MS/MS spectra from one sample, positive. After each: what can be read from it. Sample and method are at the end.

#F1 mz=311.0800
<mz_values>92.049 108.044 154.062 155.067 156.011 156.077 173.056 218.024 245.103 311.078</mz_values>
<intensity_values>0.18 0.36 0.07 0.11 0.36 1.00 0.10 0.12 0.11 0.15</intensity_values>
<annotation>"C6H6N+" "C6H6NO+" "" "" "C6H6NO2S+" "C6H10N3O2+" "C6H9N2O4+" "" "C12H13N4O2+" "C12H15N4O4S+ (precursor)"</annotation>
Call: [M+H]+, C12H14N4O4S, COc1cc(NS(=O)(=O)c2ccc(N)cc2)nc(OC)n1, Sulfadimethoxine [level 2] Ambiguous: Sulfadoxine (COc1ncnc(NS(=O)(=O)c2ccc(N)cc2)c1OC) fits too. Class: Benzenoids > Benzene and substituted derivatives. RT 220 s.

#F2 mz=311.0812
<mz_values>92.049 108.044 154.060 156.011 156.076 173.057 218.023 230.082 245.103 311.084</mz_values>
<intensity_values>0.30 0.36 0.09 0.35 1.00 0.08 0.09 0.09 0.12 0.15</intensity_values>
<annotation>"C6H6N+" "C6H6NO+" "C6H8N3O2+" "C6H6NO2S+" "C6H10N3O2+" "" "C6H8N3O4S+" "" "C12H13N4O2+" ""</annotation>
Call: Putatively Sulfadimethoxine (C12H14N4O4S, [M+H]+): COc1cc(NS(=O)(=O)c2ccc(N)cc2)nc(OC)n1 The spectrum does not separate it from Sulfadoxine (COc1ncnc(NS(=O)(=O)c2ccc(N)cc2)c1OC). (Benzenoids / Benzene and substituted derivatives). RT 223 s.

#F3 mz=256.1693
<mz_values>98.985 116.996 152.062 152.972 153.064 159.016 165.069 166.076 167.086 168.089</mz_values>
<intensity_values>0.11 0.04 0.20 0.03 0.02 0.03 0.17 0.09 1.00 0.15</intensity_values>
<annotation>"" "" "" "" "" "" "" "" "C13H11+" ""</annotation>
Call: Composition C17H22NO+; not identified further. Class: Benzene and substituted derivatives. Estimated probability 1.00. RT 243 s.

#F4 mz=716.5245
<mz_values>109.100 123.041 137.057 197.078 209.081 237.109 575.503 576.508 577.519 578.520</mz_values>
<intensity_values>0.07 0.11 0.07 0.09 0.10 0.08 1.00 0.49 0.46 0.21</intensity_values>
<annotation>"C8H13+" "" "" "" "C11H13O4+" "" "C37H67O4+" "" "C37H69O4+" ""</annotation>
Call: phosphatidylethanolamine; PE 34:2; C39H74NO8P; [M+H]+. RT 563 s.

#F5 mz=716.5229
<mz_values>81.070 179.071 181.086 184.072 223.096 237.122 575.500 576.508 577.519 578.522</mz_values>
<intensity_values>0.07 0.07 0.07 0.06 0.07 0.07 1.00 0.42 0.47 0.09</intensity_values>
<annotation>"C6H9+" "C10H11O3+" "C10H13O3+" "C5H15NO4P+" "C12H15O4+" "" "C37H67O4+" "C33H71NO4P+" "C37H69O4+" ""</annotation>
Call: Composition C39H75NO8P+; not identified further. Class: Glycerophospholipids. Estimated probability 0.99. RT 565 s.

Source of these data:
Instrument: maXis
Study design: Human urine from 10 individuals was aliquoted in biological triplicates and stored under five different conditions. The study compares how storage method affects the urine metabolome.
Sample: run type: blank
Project: Urine Storage Study 5.16.22
